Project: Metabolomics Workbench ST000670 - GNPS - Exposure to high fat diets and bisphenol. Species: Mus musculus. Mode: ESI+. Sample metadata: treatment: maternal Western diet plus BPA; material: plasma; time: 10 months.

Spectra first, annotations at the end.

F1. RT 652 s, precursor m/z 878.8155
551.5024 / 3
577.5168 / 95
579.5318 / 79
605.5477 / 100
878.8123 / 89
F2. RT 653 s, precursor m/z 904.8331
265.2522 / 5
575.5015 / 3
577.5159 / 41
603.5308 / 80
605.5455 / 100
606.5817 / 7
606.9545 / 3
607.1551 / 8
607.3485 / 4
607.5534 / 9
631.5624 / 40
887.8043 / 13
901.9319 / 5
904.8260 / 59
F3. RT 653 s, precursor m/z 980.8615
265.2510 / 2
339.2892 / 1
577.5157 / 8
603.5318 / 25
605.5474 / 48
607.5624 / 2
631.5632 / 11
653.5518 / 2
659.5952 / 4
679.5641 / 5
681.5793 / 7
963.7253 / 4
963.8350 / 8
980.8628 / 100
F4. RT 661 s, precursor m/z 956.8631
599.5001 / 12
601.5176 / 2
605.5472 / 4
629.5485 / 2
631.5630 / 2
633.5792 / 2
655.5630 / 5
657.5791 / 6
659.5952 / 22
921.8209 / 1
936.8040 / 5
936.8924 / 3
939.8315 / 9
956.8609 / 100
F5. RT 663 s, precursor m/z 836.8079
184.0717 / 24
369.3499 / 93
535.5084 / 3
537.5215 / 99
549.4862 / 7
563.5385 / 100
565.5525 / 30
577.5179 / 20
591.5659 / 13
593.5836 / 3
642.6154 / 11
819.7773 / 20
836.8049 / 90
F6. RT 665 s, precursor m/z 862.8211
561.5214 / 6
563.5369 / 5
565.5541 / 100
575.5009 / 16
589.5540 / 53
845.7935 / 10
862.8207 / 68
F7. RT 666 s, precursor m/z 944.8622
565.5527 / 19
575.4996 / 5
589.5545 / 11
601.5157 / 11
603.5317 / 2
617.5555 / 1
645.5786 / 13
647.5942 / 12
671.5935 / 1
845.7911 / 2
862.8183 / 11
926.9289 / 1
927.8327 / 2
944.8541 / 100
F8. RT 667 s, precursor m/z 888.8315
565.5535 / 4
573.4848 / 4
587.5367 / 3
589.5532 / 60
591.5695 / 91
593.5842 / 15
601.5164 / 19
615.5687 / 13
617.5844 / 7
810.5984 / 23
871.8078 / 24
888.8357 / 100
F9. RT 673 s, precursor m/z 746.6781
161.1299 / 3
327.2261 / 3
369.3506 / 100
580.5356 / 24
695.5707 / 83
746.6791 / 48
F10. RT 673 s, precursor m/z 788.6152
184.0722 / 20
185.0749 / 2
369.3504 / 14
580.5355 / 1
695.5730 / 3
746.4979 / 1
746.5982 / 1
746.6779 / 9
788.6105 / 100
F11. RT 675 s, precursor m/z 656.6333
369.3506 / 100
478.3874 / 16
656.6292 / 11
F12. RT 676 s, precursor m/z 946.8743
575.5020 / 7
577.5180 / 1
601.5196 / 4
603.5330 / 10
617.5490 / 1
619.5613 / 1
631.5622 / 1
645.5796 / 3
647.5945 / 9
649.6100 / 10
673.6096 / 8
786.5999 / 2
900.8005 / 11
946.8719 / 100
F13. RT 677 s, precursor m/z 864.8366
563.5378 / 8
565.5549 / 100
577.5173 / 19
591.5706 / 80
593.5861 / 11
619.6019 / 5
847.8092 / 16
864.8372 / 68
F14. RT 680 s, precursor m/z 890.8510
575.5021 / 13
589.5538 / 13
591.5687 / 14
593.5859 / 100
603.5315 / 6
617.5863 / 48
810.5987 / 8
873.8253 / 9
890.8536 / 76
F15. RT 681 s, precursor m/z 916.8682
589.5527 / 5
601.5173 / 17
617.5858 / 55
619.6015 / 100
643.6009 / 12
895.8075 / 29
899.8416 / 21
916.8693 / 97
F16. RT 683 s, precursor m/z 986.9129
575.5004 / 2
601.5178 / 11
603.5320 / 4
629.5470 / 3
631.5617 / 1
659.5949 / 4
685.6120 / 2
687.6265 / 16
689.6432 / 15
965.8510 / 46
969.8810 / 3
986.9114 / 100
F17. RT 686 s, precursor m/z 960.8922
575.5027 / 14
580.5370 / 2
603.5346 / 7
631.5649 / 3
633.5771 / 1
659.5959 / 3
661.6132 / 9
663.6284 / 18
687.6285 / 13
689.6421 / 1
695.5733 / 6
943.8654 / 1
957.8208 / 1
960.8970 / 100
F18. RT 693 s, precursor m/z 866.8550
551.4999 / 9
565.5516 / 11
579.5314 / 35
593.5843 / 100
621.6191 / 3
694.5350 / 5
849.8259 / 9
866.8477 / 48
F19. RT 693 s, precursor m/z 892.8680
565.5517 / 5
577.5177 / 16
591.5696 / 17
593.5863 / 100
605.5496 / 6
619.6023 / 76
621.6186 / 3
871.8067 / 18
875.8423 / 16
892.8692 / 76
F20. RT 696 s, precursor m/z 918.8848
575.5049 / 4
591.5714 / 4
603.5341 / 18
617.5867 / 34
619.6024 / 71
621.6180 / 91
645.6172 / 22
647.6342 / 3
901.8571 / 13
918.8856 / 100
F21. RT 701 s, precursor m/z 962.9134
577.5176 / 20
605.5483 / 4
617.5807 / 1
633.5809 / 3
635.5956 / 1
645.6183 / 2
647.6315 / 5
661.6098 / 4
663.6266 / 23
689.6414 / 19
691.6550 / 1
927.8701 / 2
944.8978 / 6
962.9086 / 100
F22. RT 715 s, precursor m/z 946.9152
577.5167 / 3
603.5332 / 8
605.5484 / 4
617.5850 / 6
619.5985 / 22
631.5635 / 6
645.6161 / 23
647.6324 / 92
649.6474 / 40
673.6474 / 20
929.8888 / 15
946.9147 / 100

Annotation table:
F1 (878.8155): Level 3: TG 52:1 | C55H104O6 | [M+NH4]+.
Annotated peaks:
- 577.5168 = C37H69O4+
- 579.5318 = C37H71O4+
- 605.5477 = C39H73O4+
- 878.8123 = C55H108NO6+ precursor
F2 (904.8331): Lipid: TG 54:2 (C57H106O6, [M+NH4]+).
Annotated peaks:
- 265.2522 = C18H33O+
- 577.5159 = C37H69O4+
- 603.5308 = C39H71O4+
- 605.5455 = C39H73O4+
- 606.5817 = C39H76NO3+
- 631.5624 = C41H75O4+
- 887.8043 = C57H107O6+ (loss of NH3)
- 904.8260 = C57H110NO6+ precursor
F3 (980.8615): [M+NH4]+ of TG 60:6, C63H110O6 (rule-based lipid annotation). Sum composition; the individual chains are not resolved.
Annotated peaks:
- 577.5157 = C37H69O4+
- 603.5318 = C39H71O4+
- 605.5474 = C39H73O4+
- 631.5632 = C41H75O4+
- 653.5518 = C43H73O4+
- 659.5952 = C43H79O4+
- 679.5641 = C45H75O4+
- 681.5793 = C45H77O4+
- 963.8350 = C63H111O6+ (loss of NH3)
- 980.8628 = C63H114NO6+ precursor
F4 (956.8631): Level 3: TG 58:4 | C61H110O6 | [M+NH4]+.
Annotated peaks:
- 599.5001 = C39H67O4+
- 601.5176 = C39H69O4+
- 605.5472 = C39H73O4+
- 629.5485 = C41H73O4+
- 631.5630 = C41H75O4+
- 633.5792 = C41H77O4+
- 655.5630 = C43H75O4+
- 657.5791 = C43H77O4+
- 659.5952 = C43H79O4+
- 921.8209 = C61H109O5+ (loss of H2O + NH3)
- 939.8315 = C61H111O6+ (loss of NH3)
- 956.8609 = C61H114NO6+ precursor
F5 (836.8079): Best ion formula, uncertain: C53H106NO5+.
Annotated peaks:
- 184.0717 = C9H12O4+•
- 369.3499 = C27H45+
- 537.5215 = C35H69O3+
- 563.5385 = C37H71O3+
- 565.5525 = C37H73O3+
- 591.5659 = C39H75O3+
- 819.7773 = C53H103O5+ (loss of NH3)
- 836.8049 = C53H106NO5+ precursor
F6 (862.8211): C55H104O5, [M+NH4]+: TG O-52:2 or an isomer (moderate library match). Belongs to ether triacylglycerol.
Annotated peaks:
- 561.5214 = C37H69O3+
- 563.5369 = C37H71O3+
- 565.5541 = C37H73O3+
- 862.8207 = C55H108NO5+ precursor
F7 (944.8622): The ion is C60H114NO6+. Class: Glycerolipids.
Annotated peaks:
- 565.5527 = C37H73O3+
- 575.4996 = C37H67O4+
- 589.5545 = C39H73O3+
- 601.5157 = C39H69O4+
- 603.5317 = C39H71O4+
- 645.5786 = C42H77O4+
- 647.5942 = C42H79O4+
- 671.5935 = C44H79O4+
- 845.7911 = C55H105O5+ (loss of C5H9NO)
- 862.8183 = C55H108NO5+ (loss of C5H6O)
- 927.8327 = C60H111O6+ (loss of NH3)
- 944.8541 = C60H114NO6+ precursor
F8 (888.8315): Best ion formula, uncertain: C57H110NO5+.
Annotated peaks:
- 565.5535 = C37H73O3+
- 589.5532 = C39H73O3+
- 591.5695 = C39H75O3+
- 593.5842 = C39H77O3+
- 615.5687 = C41H75O3+
- 617.5844 = C41H77O3+
- 871.8078 = C57H107O5+ (loss of NH3)
- 888.8357 = C57H110NO5+ precursor
F9 (746.6781): cholesteryl ester; CE 24:4; C51H84O2; [M+NH4]+. Double-bond position and branching are not determined.
Annotated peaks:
- 369.3506 = C27H45+
- 746.6791 = C51H88NO2+ precursor
F10 (788.6152): phosphatidylcholine; PC 36:1; C44H86NO8P; [M+H]+. Sum composition; the individual chains are not resolved.
Annotated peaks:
- 184.0722 = C5H15NO4P+
- 369.3504 = C27H45+
- 695.5730 = C42H80O5P+ (loss of C2H7NO3)
- 746.5982 = C42H85NO7P+ (loss of C2H2O)
- 788.6105 = C44H87NO8P+ precursor
F11 (656.6333): cholesteryl ester; CE 17:0; C44H78O2; [M+NH4]+.
Annotated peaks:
- 369.3506 = C27H45+
- 656.6292 = C44H82NO2+ precursor
F12 (946.8743): triacylglycerol; TG 57:2; C60H112O6; [M+NH4]+. Only the total of carbons and double bonds is known.
Annotated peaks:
- 575.5020 = C37H67O4+
- 577.5180 = C37H69O4+
- 603.5330 = C39H71O4+
- 617.5490 = C40H73O4+
- 619.5613 = C40H75O4+
- 631.5622 = C41H75O4+
- 645.5796 = C42H77O4+
- 647.5945 = C42H79O4+
- 649.6100 = C42H81O4+
- 673.6096 = C44H81O4+
- 946.8719 = C60H116NO6+ precursor
F13 (864.8366): Best ion formula, uncertain: C55H110NO5+.
Annotated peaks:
- 563.5378 = C37H71O3+
- 565.5549 = C37H73O3+
- 591.5706 = C39H75O3+
- 593.5861 = C39H77O3+
- 619.6019 = C41H79O3+
- 847.8092 = C55H107O5+ (loss of NH3)
- 864.8372 = C55H110NO5+ precursor
F14 (890.8510): Best ion formula, uncertain: C57H112NO5+.
Annotated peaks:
- 589.5538 = C39H73O3+
- 591.5687 = C39H75O3+
- 593.5859 = C39H77O3+
- 617.5863 = C41H77O3+
- 873.8253 = C57H109O5+ (loss of NH3)
- 890.8536 = C57H112NO5+ precursor
F15 (916.8682): Best ion formula, uncertain: C59H114NO5+.
Annotated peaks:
- 589.5527 = C39H73O3+
- 617.5858 = C41H77O3+
- 619.6015 = C41H79O3+
- 643.6009 = C43H79O3+
- 899.8416 = C59H111O5+ (loss of NH3)
- 916.8693 = C59H114NO5+ precursor
F16 (986.9129): Lipid: TG 60:3 (C63H116O6, [M+NH4]+).
Annotated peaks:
- 601.5178 = C39H69O4+
- 603.5320 = C39H71O4+
- 629.5470 = C41H73O4+
- 659.5949 = C43H79O4+
- 685.6120 = C45H81O4+
- 687.6265 = C45H83O4+
- 689.6432 = C45H85O4+
- 969.8810 = C63H117O6+ (loss of NH3)
- 986.9114 = C63H120NO6+ precursor
F17 (960.8922): [M+NH4]+ of TG 58:2, C61H114O6 (rule-based lipid annotation). Only the total of carbons and double bonds is known.
Annotated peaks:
- 575.5027 = C37H67O4+
- 603.5346 = C39H71O4+
- 631.5649 = C41H75O4+
- 633.5771 = C41H77O4+
- 659.5959 = C43H79O4+
- 661.6132 = C43H81O4+
- 663.6284 = C43H83O4+
- 687.6285 = C45H83O4+
- 689.6421 = C45H85O4+
- 960.8970 = C61H118NO6+ precursor
F18 (866.8550): Best ion formula, uncertain: C55H112NO5+.
Annotated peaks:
- 565.5516 = C37H73O3+
- 593.5843 = C39H77O3+
- 849.8259 = C55H109O5+ (loss of NH3)
- 866.8477 = C55H112NO5+ precursor
F19 (892.8680): Best ion formula, uncertain: C57H114NO5+.
Annotated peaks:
- 565.5517 = C37H73O3+
- 591.5696 = C39H75O3+
- 593.5863 = C39H77O3+
- 619.6023 = C41H79O3+
- 875.8423 = C57H111O5+ (loss of NH3)
- 892.8692 = C57H114NO5+ precursor
F20 (918.8848): Best ion formula, uncertain: C59H116NO5+.
Annotated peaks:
- 591.5714 = C39H75O3+
- 617.5867 = C41H77O3+
- 619.6024 = C41H79O3+
- 621.6180 = C41H81O3+
- 645.6172 = C43H81O3+
- 901.8571 = C59H113O5+ (loss of NH3)
- 918.8856 = C59H116NO5+ precursor
F21 (962.9134): The ion is C61H120NO6+. Class: Glycerolipids.
Annotated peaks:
- 577.5176 = C37H69O4+
- 605.5483 = C39H73O4+
- 617.5807 = C41H77O3+
- 633.5809 = C41H77O4+
- 635.5956 = C41H79O4+
- 645.6183 = C43H81O3+
- 647.6315 = C43H83O3+
- 661.6098 = C43H81O4+
- 663.6266 = C43H83O4+
- 689.6414 = C45H85O4+
- 691.6550 = C45H87O4+
- 927.8701 = C61H115O5+ (loss of H2O + NH3)
- 944.8978 = C61H118NO5+ (loss of H2O)
- 962.9086 = C61H120NO6+ precursor
F22 (946.9152): Best ion formula, uncertain: C61H120NO5+.
Annotated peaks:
- 605.5484 = C39H73O4+
- 617.5850 = C41H77O3+
- 619.5985 = C41H79O3+
- 645.6161 = C43H81O3+
- 647.6324 = C43H83O3+
- 649.6474 = C43H85O3+
- 673.6474 = C45H85O3+
- 929.8888 = C61H117O5+ (loss of NH3)
- 946.9147 = C61H120NO5+ precursor
